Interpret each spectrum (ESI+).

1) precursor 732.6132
173.1195:1 184.0723:11[C9H12O4+•] 185.0736:1 203.1770:1 261.2212:1[C18H29O+] 269.2282:1 285.2442:2 411.3460:15[C25H47O4+] 433.3322:2[C27H45O4+] 435.3470:4[C27H47O4+] 437.3636:3[C27H49O4+] 459.3432:6[C29H47O4+] 461.3627:3[C29H49O4+] 465.3957:3[C29H53O4+] 487.3789:3[C31H51O4+] 491.4088:3[C31H55O4+] 515.4092:1[C33H55O4+] 517.4182:1 519.4424:2[C33H59O4+] 521.4553:1[C33H61O4+] 545.4553:2[C35H61O4+] 547.4673:2[C35H63O4+] 549.4801:3 571.4634:1 573.4880:9[C37H65O4+] 575.5007:1[C37H67O4+] 599.5007:3[C39H67O4+] 630.5243:1[C43H68NO2+] 647.5564:5[C41H75O5+] 648.5494:1 650.5797:1 672.6298:3 674.6292:2 715.5922:8 730.2498:1 732.6109:100[precursor]
Which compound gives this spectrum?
Level 4: C45H82NO6+. Retention 530 s.

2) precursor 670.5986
211.2068:1[C14H27O+] 252.2718:2 264.2707:14 282.2791:3[C18H36NO+] 341.3035:5[C21H41O3+] 369.2970:2[C22H41O4+] 369.3379:4[C23H45O3+] 383.3131:5[C23H43O4+] 397.3315:30[C24H45O4+] 397.3596:1 411.3460:20[C25H47O4+] 425.3150:1 425.3636:25[C26H49O4+] 439.3811:3 453.3938:9[C28H53O4+] 467.4099:4[C29H55O4+] 481.4269:5[C30H57O4+] 495.4420:6[C31H59O4+] 509.4555:12[C32H61O4+] 523.4688:4[C33H63O4+] 537.4856:10[C34H65O4+] 551.4994:2[C35H67O4+] 593.5508:1 635.5962:12 653.5717:1 653.6111:2 670.6021:100[precursor]
Which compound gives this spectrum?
[M+NH4]+ of TG 37:0, C40H76O6 (rule-based lipid annotation). Sum composition; the individual chains are not resolved. Retention 537 s.

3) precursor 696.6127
265.2541:1[C18H33O+] 311.2946:3[C20H39O2+] 369.3511:3[C27H45+] 383.3157:1 397.3311:19[C24H45O4+] 409.3281:2[C25H45O4+] 411.3464:4[C25H47O4+] 423.3454:6[C26H47O4+] 425.3621:6[C26H49O4+] 437.3618:15[C27H49O4+] 439.3780:2[C27H51O4+] 451.3779:12[C28H51O4+] 453.3946:5[C28H53O4+] 465.3919:5[C29H53O4+] 467.4033:1 479.4085:10[C30H55O4+] 481.4237:2[C30H57O4+] 493.4253:5[C31H57O4+] 495.4398:1[C31H59O4+] 507.4399:8[C32H59O4+] 509.4529:3[C32H61O4+] 521.4547:5[C33H61O4+] 535.4705:8[C34H63O4+] 549.4875:4[C35H65O4+] 563.5055:5 577.5271:1 581.5391:1 591.5400:1 614.4481:1 633.6274:1 661.6021:2[C42H79NO4+•] 672.6234:5 678.6744:2 679.5791:2 696.6135:100[precursor]
What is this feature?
The ion is C42H82NO6+. (p = 1.00). Retention 539 s.

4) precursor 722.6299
59.0606:2 263.2388:3 369.3510:10[C27H45+] 397.2763:6 398.2767:5 423.3464:9[C26H47O4+] 425.3615:36[C26H49O4+] 435.3464:3[C27H47O4+] 437.3603:5[C27H49O4+] 439.3802:2[C27H51O4+] 449.3622:8[C28H49O4+] 451.3798:5[C28H51O4+] 463.3763:18[C29H51O4+] 465.3910:2[C29H53O4+] 477.3959:8[C30H53O4+] 479.4094:2[C30H55O4+] 491.4090:3[C31H55O4+] 505.4193:3 507.4373:3[C32H59O4+] 519.4416:5[C33H59O4+] 521.4669:2 522.5268:4[C34H68NO2+] 533.4546:3[C34H61O4+] 535.4708:4[C34H63O4+] 547.4736:5[C35H63O4+] 561.4872:11[C36H65O4+] 575.4989:6[C37H67O4+] 589.5182:5[C38H69O4+] 646.6470:1 687.5870:1 704.7018:2 705.5805:2 705.6038:1[C44H81O6+] 722.6279:100[precursor]
Annotation?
Lipid: TG 41:2 (C44H80O6, [M+NH4]+). Retention 545 s.

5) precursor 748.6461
184.0729:2 229.1813:1 261.2198:2[C18H29O+] 263.2340:2 337.2743:1 449.3618:5[C28H49O4+] 451.3789:16[C28H51O4+] 453.3939:15[C28H53O4+] 463.3781:2[C29H51O4+] 475.3783:4[C30H51O4+] 477.3892:1 489.3936:10[C31H53O4+] 491.4124:4[C31H55O4+] 503.4116:5[C32H55O4+] 505.4143:2 517.4246:1[C33H57O4+] 519.4510:1 520.4971:1 522.5196:1 531.4456:1 545.4577:2[C35H61O4+] 547.4723:4[C35H63O4+] 548.5432:2[C36H70NO2+] 559.4738:8[C36H63O4+] 561.4871:5[C36H65O4+] 573.4918:4 575.5075:1 587.4990:3[C38H67O4+] 601.5184:3[C39H69O4+] 615.5101:2 647.5480:3[C40H73NO5+•] 713.5804:1 713.6058:1[C46H81O5+] 715.5951:6 731.6179:9[C46H83O6+] 748.6461:100[precursor]
Identity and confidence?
The ion is best explained as C46H86NO6+. Retention 550 s.

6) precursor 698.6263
211.2060:1[C14H27O+] 411.3473:3[C25H47O4+] 425.3619:15[C26H49O4+] 439.3786:22[C27H51O4+] 453.3936:25[C28H53O4+] 467.4112:7[C29H55O4+] 481.4251:19[C30H57O4+] 495.4395:8[C31H59O4+] 509.4570:17[C32H61O4+] 523.4742:2[C33H63O4+] 537.4886:5[C34H65O4+] 696.3519:1 698.6196:100
Which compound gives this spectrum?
Lipid: TG 39:0 (C42H80O6, [M+NH4]+). Only the total of carbons and double bonds is known. Retention 555 s.

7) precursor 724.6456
123.1138:1 155.1469:2 183.1736:2[C12H23O+] 211.2028:2 239.2372:2[C16H31O+] 411.3429:3 423.3474:2[C26H47O4+] 425.3611:12[C26H49O4+] 425.3874:1 437.3658:7 439.3790:22[C27H51O4+] 440.4115:2[C27H54NO3+] 451.3801:19[C28H51O4+] 453.3917:4[C28H53O4+] 465.3960:12[C29H53O4+] 467.4080:25[C29H55O4+] 479.4115:8[C30H55O4+] 495.4413:18[C31H59O4+] 507.4419:5[C32H59O4+] 509.4510:2 523.4724:24[C33H63O4+] 535.4740:5[C34H63O4+] 537.4910:10[C34H65O4+] 549.4948:3 551.5053:3[C35H67O4+] 552.3445:1 563.4995:4[C36H67O4+] 565.5204:8[C36H69O4+] 577.5232:2 591.5289:7 664.4634:3 688.5798:1 688.6872:3 706.7064:9 707.5038:1 724.6443:100[precursor]
What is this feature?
triacylglycerol; TG 41:1; C44H82O6; [M+NH4]+. Retention 567 s.

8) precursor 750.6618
88.1127:4 265.2516:1 339.2890:1[C21H39O3+] 449.3648:1[C28H49O4+] 451.3772:12[C28H51O4+] 453.3927:16[C28H53O4+] 463.3763:3[C29H51O4+] 465.3926:3[C29H53O4+] 467.4112:1[C29H55O4+] 477.3926:9[C30H53O4+] 479.4095:4[C30H55O4+] 481.4232:1[C30H57O4+] 491.4083:8[C31H55O4+] 493.4242:9[C31H57O4+] 494.4908:1[C32H64NO2+] 495.4420:1[C31H59O4+] 505.4259:3[C32H57O4+] 507.4413:2[C32H59O4+] 509.4547:2[C32H61O4+] 519.4395:1[C33H59O4+] 521.4568:2[C33H61O4+] 522.5250:1[C34H68NO2+] 533.4594:2[C34H61O4+] 535.4682:2[C34H63O4+] 547.4720:2[C35H63O4+] 549.4866:8[C35H65O4+] 550.5551:1[C36H72NO2+] 561.4862:6[C36H65O4+] 563.5023:4[C36H67O4+] 575.5029:5[C37H67O4+] 577.5195:1[C37H69O4+] 589.5184:3[C38H69O4+] 603.5348:2[C39H71O4+] 732.7231:1 733.6326:1[C46H85O6+] 750.6605:100[precursor]
Annotation?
The ion is C46H88NO6+. (p = 0.99). Retention 567 s.

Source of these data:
Organism or sample type: Homo sapiens
Preparation in this study: Serum lipid extraction.
Method: LC-QTOF positive mode
Clinical group: benign multiple sclerosis
Material: serum
Data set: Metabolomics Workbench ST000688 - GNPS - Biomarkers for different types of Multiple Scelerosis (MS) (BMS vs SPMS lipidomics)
